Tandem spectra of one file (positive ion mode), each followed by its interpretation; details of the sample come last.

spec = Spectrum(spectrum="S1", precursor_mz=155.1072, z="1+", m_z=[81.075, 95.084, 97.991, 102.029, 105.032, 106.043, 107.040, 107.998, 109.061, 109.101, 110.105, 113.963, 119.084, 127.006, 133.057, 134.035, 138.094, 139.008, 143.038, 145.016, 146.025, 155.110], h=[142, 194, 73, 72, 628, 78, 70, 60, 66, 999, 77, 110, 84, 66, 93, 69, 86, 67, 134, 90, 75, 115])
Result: Composition C9H15O2+; not identified further. Retention 3.4 min.
Annotated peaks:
  95.084 C7H11+ loss of C2H4O2
  109.101 C8H13+ loss of CH2O2
  119.084 C9H11+ loss of 2 H2O

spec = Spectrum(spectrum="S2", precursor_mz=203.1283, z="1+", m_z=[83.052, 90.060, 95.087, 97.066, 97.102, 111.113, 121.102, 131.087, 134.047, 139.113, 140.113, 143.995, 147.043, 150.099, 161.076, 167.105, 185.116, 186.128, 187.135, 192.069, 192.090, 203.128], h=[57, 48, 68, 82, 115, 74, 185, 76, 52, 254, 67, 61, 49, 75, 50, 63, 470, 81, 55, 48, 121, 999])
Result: Composition C10H19O4+; not identified further. Retention 3.6 min.
Annotated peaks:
  95.087 C7H11+
  97.066 C6H9O+
  97.102 C7H13+
  121.102 C9H13+ loss of CH6O4
  131.087 C10H11+ loss of H8O4
  139.113 C9H15O+ loss of CH2O2 + H2O
  167.105 C10H15O2+ loss of 2 H2O
  185.116 C10H17O3+ loss of H2O
  203.128 C10H19O4+ precursor

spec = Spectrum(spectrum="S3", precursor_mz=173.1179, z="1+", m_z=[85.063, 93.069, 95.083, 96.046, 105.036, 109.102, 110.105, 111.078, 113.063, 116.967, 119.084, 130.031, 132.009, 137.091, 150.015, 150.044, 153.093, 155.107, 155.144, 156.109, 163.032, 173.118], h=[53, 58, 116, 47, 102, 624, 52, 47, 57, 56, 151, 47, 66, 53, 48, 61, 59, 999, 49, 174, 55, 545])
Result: Ion C9H17O3+, likely [M+H]+ of C9H16O3; structure open. Retention 3.4 min.
Annotated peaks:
  93.069 C7H9+ loss of C2H8O3
  109.102 C8H13+ loss of CH2O2 + H2O
  119.084 C9H11+ loss of 3 H2O
  155.107 C9H15O2+ loss of H2O
  173.118 C9H17O3+ precursor

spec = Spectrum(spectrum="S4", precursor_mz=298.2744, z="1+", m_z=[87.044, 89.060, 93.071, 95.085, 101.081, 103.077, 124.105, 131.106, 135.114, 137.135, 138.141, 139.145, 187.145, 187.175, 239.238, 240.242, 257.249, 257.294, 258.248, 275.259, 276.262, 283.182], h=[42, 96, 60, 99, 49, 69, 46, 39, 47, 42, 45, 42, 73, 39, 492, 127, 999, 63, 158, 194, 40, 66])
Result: Composition C18H36NO2+; not identified further. Retention 7.8 min.
Annotated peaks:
  87.044 C4H7O2+
  93.071 C7H9+
  95.085 C7H11+
  103.077 C5H11O2+
  239.238 C16H31O+ loss of C2H5NO
  257.249 C16H33O2+ loss of C2H3N

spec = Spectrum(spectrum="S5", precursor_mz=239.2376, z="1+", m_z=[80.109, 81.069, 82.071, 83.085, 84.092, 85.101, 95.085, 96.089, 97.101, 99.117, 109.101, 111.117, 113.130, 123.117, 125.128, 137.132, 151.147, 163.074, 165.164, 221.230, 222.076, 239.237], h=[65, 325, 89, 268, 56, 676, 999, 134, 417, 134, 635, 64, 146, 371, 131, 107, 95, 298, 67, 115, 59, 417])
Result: Composition C16H31O+; not identified further. Retention 7.7 min.
Annotated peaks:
  81.069 C6H9+
  83.085 C6H11+
  85.101 C6H13+
  95.085 C7H11+
  97.101 C7H13+
  99.117 C7H15+
  109.101 C8H13+
  111.117 C8H15+
  123.117 C9H15+
  137.132 C10H17+
  165.164 C12H21+ loss of C4H10O
  239.237 C16H31O+ precursor

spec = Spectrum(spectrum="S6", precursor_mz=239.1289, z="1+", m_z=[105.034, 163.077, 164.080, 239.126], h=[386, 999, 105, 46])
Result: Ion C13H19O4+, likely [M+H]+ of C13H18O4; structure open. Retention 4.0 min.
Ranked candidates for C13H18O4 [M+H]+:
  0.30 1-(2-hydroxypropoxy)propan-2-yl benzoate, CC(O)COCC(C)OC(=O)c1ccccc1
  0.12 3-(3-hydroxypropoxy)propyl benzoate, O=C(OCCCOCCCO)c1ccccc1
  0.06 2-(2-hydroxypropoxy)propyl benzoate, CC(O)COC(C)COC(=O)c1ccccc1
  0.06 1-(1-hydroxypropan-2-yloxy)propan-2-yl benzoate, CC(CO)OCC(C)OC(=O)c1ccccc1
  0.03 2-(1-hydroxypropan-2-yloxy)propyl benzoate, CC(CO)OC(C)COC(=O)c1ccccc1
  0.43 none of these
Annotated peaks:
  105.034 C7H5O+
  163.077 C10H11O2+ loss of C3H8O2
  239.126 C13H19O4+ precursor

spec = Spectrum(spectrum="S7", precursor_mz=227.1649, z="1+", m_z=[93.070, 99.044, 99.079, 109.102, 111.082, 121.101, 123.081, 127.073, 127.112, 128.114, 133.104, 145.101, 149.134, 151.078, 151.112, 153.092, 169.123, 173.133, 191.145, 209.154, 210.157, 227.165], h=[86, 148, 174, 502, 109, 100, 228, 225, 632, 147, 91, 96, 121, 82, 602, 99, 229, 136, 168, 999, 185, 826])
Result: Composition C13H23O3+; not identified further. Retention 3.0 min.
Annotated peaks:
  93.070 C7H9+
  99.044 C5H7O2+
  109.102 C8H13+
  121.101 C9H13+
  123.081 C8H11O+
  127.112 C8H15O+
  145.101 C11H13+ loss of C2H10O3
  151.112 C10H15O+ loss of C3H8O2
  153.092 C9H13O2+ loss of C4H10O
  169.123 C10H17O2+ loss of C3H6O
  173.133 C13H17+ loss of 3 H2O
  191.145 C13H19O+ loss of 2 H2O
  209.154 C13H21O2+ loss of H2O
  227.165 C13H23O3+ precursor

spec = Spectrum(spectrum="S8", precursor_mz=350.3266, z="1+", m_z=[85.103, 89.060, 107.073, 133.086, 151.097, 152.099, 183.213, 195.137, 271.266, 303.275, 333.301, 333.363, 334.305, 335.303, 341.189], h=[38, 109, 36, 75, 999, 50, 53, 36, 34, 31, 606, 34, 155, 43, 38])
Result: Ion C19H44NO4+, likely [M+NH4]+ of C19H40O4; structure open. Class: Organooxygen compounds. Retention 7.1 min.
Ranked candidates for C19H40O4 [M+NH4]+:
  0.50 2-[2-(2-tridecoxyethoxy)ethoxy]ethanol, CCCCCCCCCCCCCOCCOCCOCCO
  0.50 none of these
Annotated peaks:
  151.097 C6H15O4+
  183.213 C13H27+
  333.301 C19H41O4+ loss of NH3

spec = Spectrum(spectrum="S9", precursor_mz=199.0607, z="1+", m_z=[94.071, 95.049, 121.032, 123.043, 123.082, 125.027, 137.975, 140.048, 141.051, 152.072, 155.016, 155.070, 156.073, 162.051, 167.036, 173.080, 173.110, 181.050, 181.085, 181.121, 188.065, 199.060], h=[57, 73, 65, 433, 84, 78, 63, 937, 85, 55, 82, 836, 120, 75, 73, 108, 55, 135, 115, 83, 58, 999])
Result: Ion C9H11O5+, likely [M+H]+ of C9H10O5; structure open. Retention 2.4 min.
Ranked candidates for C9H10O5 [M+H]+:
  0.06 Syringic acid, COc1cc(C(=O)O)cc(OC)c1O
  0.04 3-Hydroxy-4,5-dimethoxybenzoic acid, COc1cc(C(=O)O)cc(O)c1OC
  0.90 none of these
Annotated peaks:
  95.049 C6H7O+
  123.043 C7H7O2+ loss of C2H4O3
  155.070 C8H11O3+ loss of CO2
  181.050 C9H9O4+ loss of H2O
  199.060 C9H11O5+ precursor

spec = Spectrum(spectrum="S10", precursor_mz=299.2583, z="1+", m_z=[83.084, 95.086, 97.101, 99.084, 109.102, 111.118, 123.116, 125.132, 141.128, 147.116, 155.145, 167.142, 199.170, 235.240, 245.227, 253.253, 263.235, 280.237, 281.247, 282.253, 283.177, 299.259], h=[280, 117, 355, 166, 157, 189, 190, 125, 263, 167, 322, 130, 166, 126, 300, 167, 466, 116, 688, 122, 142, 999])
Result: Composition C18H35O3+; not identified further. Retention 5.7 min.
Annotated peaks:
  95.086 C7H11+
  97.101 C7H13+
  109.102 C8H13+
  111.118 C8H15+
  123.116 C9H15+
  125.132 C9H17+
  141.128 C9H17O+
  147.116 C11H15+
  167.142 C11H19O+
  199.170 C12H23O2+
  235.240 C17H31+ loss of CH2O2 + H2O
  245.227 C18H29+ loss of 3 H2O
  253.253 C17H33O+ loss of CH2O2
  263.235 C18H31O+ loss of 2 H2O
  281.247 C18H33O2+ loss of H2O
  299.259 C18H35O3+ precursor

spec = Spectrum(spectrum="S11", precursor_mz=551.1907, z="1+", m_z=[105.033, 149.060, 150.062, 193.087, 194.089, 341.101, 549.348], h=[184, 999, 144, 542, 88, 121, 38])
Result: Ion C30H31O10+, likely [M+H]+ of C30H30O10; structure open. Retention 6.1 min.
Ranked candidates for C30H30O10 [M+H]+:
  0.22 O=C(OCCOCCOC(=O)c1ccccc1C(=O)OCCOCCOC(=O)c1ccccc1)c1ccccc1 (in silico)
  0.78 none of these
Annotated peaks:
  105.033 C7H5O+
  149.060 C9H9O2+
  193.087 C11H13O3+
  341.101 C19H17O6+

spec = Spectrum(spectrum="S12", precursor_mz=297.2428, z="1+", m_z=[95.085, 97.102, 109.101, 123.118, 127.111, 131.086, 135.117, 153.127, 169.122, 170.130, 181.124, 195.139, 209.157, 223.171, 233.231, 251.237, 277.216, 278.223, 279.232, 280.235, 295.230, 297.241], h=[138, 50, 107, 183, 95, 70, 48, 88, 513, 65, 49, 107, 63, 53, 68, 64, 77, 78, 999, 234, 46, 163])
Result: Composition C18H33O3+; not identified further. Retention 6.5 min.
Annotated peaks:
  95.085 C7H11+
  97.102 C7H13+
  109.101 C8H13+
  123.118 C9H15+
  127.111 C8H15O+
  131.086 C10H11+
  135.117 C10H15+
  153.127 C10H17O+
  169.122 C10H17O2+
  195.139 C12H19O2+
  223.171 C14H23O2+ loss of C4H10O
  251.237 C17H31O+ loss of CH2O2
  279.232 C18H31O2+ loss of H2O
  297.241 C18H33O3+ precursor

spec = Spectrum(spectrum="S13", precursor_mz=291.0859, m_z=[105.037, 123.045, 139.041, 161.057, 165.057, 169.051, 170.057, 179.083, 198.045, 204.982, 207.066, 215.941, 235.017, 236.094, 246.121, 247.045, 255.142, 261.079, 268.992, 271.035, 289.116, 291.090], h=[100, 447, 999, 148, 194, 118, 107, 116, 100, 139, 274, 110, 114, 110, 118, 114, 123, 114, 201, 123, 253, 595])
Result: Unassigned. Retention 2.1 min.

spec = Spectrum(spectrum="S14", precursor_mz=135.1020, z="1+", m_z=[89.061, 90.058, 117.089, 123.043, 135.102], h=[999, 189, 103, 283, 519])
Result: Ion C6H15O3+, likely [M+H]+ of C6H14O3; structure open. Retention 0.9 min.
Ranked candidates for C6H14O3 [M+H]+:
  0.25 2-(2-Ethoxyethoxy)ethanol, CCOCCOCCO
  0.75 none of these
Annotated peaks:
  89.061 C4H9O2+ loss of C2H6O
  135.102 C6H15O3+ precursor

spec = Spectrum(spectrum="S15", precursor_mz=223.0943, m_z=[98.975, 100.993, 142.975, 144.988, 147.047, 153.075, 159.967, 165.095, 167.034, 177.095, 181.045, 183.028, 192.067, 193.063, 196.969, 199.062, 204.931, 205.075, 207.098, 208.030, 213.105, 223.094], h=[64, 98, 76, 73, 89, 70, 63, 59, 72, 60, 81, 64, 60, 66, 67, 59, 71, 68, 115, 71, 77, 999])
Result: Not annotated. Retention 2.1 min.

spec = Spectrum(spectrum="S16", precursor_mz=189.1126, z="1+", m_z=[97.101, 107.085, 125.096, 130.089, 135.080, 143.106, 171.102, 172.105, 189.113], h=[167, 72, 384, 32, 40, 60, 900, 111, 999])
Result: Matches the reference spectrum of Azelaic acid. Formula C9H16O4, ion [M+H]+, structure O=C(O)CCCCCCCC(=O)O. Retention 3.2 min.
Annotated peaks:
  97.101 C7H13+ loss of C2H4O4
  107.085 C8H11+ loss of CH6O4
  125.096 C8H13O+ loss of CH2O2 + H2O
  135.080 C9H11O+ loss of 3 H2O
  143.106 C8H15O2+ loss of CH2O2
  171.102 C9H15O3+ loss of H2O
  189.113 C9H17O4+ precursor

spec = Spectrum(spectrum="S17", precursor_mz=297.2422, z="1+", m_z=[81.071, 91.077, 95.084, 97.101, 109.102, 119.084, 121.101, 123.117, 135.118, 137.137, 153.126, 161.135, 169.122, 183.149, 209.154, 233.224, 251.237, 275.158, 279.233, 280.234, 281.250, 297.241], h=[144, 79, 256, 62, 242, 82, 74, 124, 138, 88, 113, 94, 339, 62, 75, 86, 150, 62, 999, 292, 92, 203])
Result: Composition C18H33O3+; not identified further. Retention 6.5 min.
Annotated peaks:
  81.071 C6H9+
  95.084 C7H11+
  97.101 C7H13+
  109.102 C8H13+
  121.101 C9H13+
  123.117 C9H15+
  135.118 C10H15+
  169.122 C10H17O2+
  209.154 C13H21O2+ loss of C5H12O
  251.237 C17H31O+ loss of CH2O2
  279.233 C18H31O2+ loss of H2O
  297.241 C18H33O3+ precursor

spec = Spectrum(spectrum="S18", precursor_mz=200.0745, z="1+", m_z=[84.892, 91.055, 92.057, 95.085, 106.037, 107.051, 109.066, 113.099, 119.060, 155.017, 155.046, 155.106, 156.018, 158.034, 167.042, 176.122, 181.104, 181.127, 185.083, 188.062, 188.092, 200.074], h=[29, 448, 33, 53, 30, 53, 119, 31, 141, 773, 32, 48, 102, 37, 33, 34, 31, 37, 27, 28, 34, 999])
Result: Composition C9H14NO2S+; not identified further. Retention 3.9 min.
Annotated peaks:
  91.055 C7H7+
  95.085 C7H11+
  109.066 C7H9O+ loss of C2H5NOS
  155.017 C7H7O2S+ loss of C2H7N
  200.074 C9H14NO2S+ precursor

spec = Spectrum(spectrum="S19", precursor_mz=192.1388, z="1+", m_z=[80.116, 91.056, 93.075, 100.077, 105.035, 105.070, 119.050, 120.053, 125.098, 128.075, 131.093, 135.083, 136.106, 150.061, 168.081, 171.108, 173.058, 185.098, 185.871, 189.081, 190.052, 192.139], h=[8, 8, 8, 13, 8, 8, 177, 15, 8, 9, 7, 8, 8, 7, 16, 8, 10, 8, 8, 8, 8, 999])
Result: Composition C12H18NO+; not identified further. Retention 4.3 min.
Annotated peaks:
  91.056 C7H7+
  100.077 C5H10NO+ loss of C7H8
  105.035 C7H5O+ loss of C5H13N
  105.070 C8H9+ loss of C4H9NO
  119.050 C8H7O+ loss of C4H11N
  125.098 C8H13O+ loss of C4H5N
  192.139 C12H18NO+ precursor

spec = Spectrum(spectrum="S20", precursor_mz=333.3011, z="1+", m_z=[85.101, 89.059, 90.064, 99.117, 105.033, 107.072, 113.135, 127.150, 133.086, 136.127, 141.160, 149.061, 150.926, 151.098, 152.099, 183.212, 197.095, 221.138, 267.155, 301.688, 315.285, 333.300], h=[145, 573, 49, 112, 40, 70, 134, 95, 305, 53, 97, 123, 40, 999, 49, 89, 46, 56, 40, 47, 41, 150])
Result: Composition C19H41O4+; not identified further. Class: Organooxygen compounds. Retention 7.0 min.
Annotated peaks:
  85.101 C6H13+
  99.117 C7H15+
  107.072 C4H11O3+
  151.098 C6H15O4+
  183.212 C13H27+
  333.300 C19H41O4+ precursor

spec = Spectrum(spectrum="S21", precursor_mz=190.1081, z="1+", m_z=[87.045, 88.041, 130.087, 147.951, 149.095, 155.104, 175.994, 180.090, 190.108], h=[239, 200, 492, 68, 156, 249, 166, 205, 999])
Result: Composition C8H16NO4+; not identified further. Retention 8.1 min.
Annotated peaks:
  87.045 C4H7O2+
  88.041 C3H6NO2+
  130.087 C6H12NO2+ loss of C2H4O2
  190.108 C8H16NO4+ precursor

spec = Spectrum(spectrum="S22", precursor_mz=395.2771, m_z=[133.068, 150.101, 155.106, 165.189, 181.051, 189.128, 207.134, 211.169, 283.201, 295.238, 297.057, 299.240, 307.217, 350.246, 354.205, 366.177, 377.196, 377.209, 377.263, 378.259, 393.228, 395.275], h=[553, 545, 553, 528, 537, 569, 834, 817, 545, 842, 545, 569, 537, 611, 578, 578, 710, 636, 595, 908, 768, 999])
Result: Unassigned. Retention 4.7 min.

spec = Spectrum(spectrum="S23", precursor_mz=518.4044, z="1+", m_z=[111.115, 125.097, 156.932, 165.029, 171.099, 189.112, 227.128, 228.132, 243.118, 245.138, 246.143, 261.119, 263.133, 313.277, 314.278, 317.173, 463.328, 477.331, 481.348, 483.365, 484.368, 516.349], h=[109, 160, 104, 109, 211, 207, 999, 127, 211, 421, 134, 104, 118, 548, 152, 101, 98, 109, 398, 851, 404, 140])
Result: Composition C28H56NO7+; not identified further. Class: Glycerolipids. Retention 8.0 min.
Annotated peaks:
  111.115 C8H15+
  125.097 C8H13O+
  189.112 C9H17O4+
  227.128 C12H19O4+
  245.138 C12H21O5+
  313.277 C19H37O3+
  483.365 C28H51O6+ loss of H2O + NH3

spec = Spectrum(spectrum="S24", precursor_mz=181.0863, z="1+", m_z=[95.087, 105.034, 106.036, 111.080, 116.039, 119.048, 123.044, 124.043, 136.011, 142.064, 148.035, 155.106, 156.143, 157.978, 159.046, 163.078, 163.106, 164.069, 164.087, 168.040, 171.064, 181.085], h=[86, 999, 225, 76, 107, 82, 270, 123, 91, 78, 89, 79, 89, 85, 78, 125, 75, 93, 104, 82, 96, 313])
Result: Ion C10H13O3+, likely [M+H]+ of C10H12O3; structure open. Retention 3.5 min.
Ranked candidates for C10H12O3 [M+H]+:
  0.38 2-hydroxypropyl benzoate, CC(O)COC(=O)c1ccccc1
  0.62 none of these
Annotated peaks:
  95.087 C7H11+ loss of C3H2O3
  105.034 C7H5O+ loss of C3H8O2
  111.080 C7H11O+ loss of C3H2O2
  119.048 C8H7O+ loss of C2H6O2
  123.044 C7H7O2+ loss of C3H6O
  181.085 C10H13O3+ precursor

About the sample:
Species: Homo sapiens
MS platform: maXis (Bruker Daltonics maXis series)
Preparation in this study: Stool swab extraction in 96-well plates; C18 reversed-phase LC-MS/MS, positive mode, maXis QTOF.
Material: human stool
Study: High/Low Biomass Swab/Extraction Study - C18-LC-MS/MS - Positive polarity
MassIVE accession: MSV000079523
